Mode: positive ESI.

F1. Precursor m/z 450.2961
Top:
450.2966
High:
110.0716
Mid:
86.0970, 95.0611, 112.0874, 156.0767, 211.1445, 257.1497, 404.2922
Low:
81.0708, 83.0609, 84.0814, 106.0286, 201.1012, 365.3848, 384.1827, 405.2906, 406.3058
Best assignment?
C24H40N3O5+; most likely C24H39N3O5 as [M+H]+. No structure assigned. Retention 235 s.
Peak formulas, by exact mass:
- 81.0708 = C6H9+
- 83.0609 = C4H7N2+
- 84.0814 = C5H10N+
- 86.0970 = C5H12N+
- 95.0611 = C5H7N2+
- 106.0286 = C6H4NO+
- 110.0716 = C5H8N3+
- 112.0874 = C5H10N3+
- 156.0767 = C6H10N3O2+
- 211.1445 = C11H19N2O2+
- 257.1497 = C12H21N2O4+
- 404.2922 = C23H38N3O3+
- 406.3058 = C23H40N3O3+
- 450.2966 = C24H40N3O5+ precursor

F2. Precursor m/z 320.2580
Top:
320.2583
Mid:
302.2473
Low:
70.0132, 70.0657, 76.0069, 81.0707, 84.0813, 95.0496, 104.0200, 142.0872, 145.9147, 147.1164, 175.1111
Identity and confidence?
Composition C20H34NO2+; not identified further. Retention 237 s.
Ranked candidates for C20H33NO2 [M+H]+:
- 20-aminoicosa-5,8,11,14-tetraenoic acid, NCCCCCC=CCC=CCC=CCC=CCCCC(=O)O 0.06
- CN1CCCCC1C=CC1C2CCCCC2CC2C(O)OCC12 0.04
- something else 0.90
Peak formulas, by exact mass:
- 70.0657 = C4H8N+
- 81.0707 = C6H9+
- 84.0813 = C5H10N+
- 95.0496 = C6H7O+
- 142.0872 = C7H12NO2+
- 147.1164 = C11H15+
- 175.1111 = C12H15O+
- 302.2473 = C20H32NO+
- 320.2583 = C20H34NO2+ precursor

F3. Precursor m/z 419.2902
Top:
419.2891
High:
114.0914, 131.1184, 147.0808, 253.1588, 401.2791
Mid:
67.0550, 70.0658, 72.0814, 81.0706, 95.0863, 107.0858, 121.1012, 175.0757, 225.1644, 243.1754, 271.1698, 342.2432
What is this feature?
Composition C24H39N2O4+; not identified further. Retention 240 s.
Peak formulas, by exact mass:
- 67.0550 = C5H7+
- 70.0658 = C4H8N+
- 72.0814 = C4H10N+
- 81.0706 = C6H9+
- 95.0863 = C7H11+
- 107.0858 = C8H11+
- 114.0914 = C6H12NO+
- 121.1012 = C9H13+
- 131.1184 = C6H15N2O+
- 147.0808 = C10H11O+
- 175.0757 = C11H11O2+
- 225.1644 = C17H21+
- 243.1754 = C17H23O+
- 271.1698 = C18H23O2+
- 342.2432 = C22H32NO2+
- 401.2791 = C24H37N2O3+
- 419.2891 = C24H39N2O4+ precursor

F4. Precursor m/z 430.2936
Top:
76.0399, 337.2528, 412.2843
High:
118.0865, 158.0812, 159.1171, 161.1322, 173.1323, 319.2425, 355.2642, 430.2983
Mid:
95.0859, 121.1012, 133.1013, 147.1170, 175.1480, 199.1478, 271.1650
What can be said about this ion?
Composition C26H40NO4+; not identified further. Retention 246 s.
Peak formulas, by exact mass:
- 76.0399 = C2H6NO2+
- 95.0859 = C7H11+
- 118.0865 = C5H12NO2+
- 121.1012 = C9H13+
- 133.1013 = C10H13+
- 147.1170 = C11H15+
- 158.0812 = C7H12NO3+
- 159.1171 = C12H15+
- 161.1322 = C12H17+
- 173.1323 = C13H17+
- 175.1480 = C13H19+
- 199.1478 = C15H19+
- 319.2425 = C24H31+
- 337.2528 = C24H33O+
- 355.2642 = C24H35O2+
- 412.2843 = C26H38NO3+
- 430.2983 = C26H40NO4+ precursor

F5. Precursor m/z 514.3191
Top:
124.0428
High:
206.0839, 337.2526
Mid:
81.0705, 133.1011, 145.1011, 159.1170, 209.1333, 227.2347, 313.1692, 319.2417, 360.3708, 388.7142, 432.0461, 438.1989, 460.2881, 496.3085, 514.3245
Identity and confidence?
C27H48NO6S+; most likely C27H47NO6S as [M+H]+. No structure assigned. Retention 249 s.
Ranked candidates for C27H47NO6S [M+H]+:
- CC(CCC(=O)NCCS(C)(=O)=O)C1CCC2C3C(O)CC4CC(O)CCC4(C)C3CC(O)C12C 0.16
- CC(CCC(=O)NCCS(C)(=O)=O)C1CCC2C3C(O)C(O)C4CC(O)CCC4(C)C3CCC12C (in silico) 0.04
- something else 0.80
Peak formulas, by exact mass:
- 81.0705 = C6H9+
- 124.0428 = C3H10NO2S+
- 133.1011 = C10H13+
- 145.1011 = C11H13+
- 159.1170 = C12H15+
- 206.0839 = C8H16NO3S+
- 209.1333 = C16H17+
- 313.1692 = C13H29O6S+
- 319.2417 = C24H31+
- 337.2526 = C24H33O+
- 460.2881 = C27H42NO3S+
- 496.3085 = C27H46NO5S+
- 514.3245 = C27H48NO6S+ precursor

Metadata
Sample origin: Rattus norvegicus
MS platform: Q Exactive
Material: feces
Strain: Sprague Dawley
Latitude and longitude as deposited: 42.06 N, 87.67 W
Extract: methanol-water methanol-water (1:1)
Method: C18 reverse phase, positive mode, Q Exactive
Treatment: control diet
Time: time point 1
Data set: ONR Primary - Stool and Plasma
